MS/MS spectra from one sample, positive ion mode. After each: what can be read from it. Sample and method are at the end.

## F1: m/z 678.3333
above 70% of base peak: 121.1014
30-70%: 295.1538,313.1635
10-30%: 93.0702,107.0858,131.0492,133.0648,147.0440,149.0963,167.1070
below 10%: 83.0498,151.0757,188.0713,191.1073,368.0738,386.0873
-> Assigned ions: 295.1538 C16H23O5+, 121.1014 C9H13+. Ion C31H52NO15+, likely [M+NH4]+ of C31H48O15; structure open. tR 4.6 min.

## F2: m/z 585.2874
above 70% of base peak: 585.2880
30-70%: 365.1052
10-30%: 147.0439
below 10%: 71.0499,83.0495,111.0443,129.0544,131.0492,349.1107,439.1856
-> Assigned ions: 365.1052 C12H22NaO11+, 349.1107 C12H22NaO10+, 147.0439 C9H7O2+, 129.0544 C6H9O3+, 111.0443 C6H7O2+, 83.0495 C5H7O+. Ion C27H46NaO12+, likely [M+Na]+ of C27H46O12; structure open. tR 4.6 min.

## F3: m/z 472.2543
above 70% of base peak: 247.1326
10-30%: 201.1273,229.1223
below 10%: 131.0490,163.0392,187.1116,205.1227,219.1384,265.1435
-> Ion C23H38NO9+, likely [M+NH4]+ of C23H34O9; structure open. tR 4.6 min.

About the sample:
Species: Veronicastrum virginicum
MS platform: Orbitrap Fusion
Study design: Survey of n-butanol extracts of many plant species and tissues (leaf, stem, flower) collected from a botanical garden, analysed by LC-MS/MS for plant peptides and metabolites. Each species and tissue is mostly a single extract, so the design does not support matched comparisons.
Setting: botanical garden, adult live plants
Material: flower
Title: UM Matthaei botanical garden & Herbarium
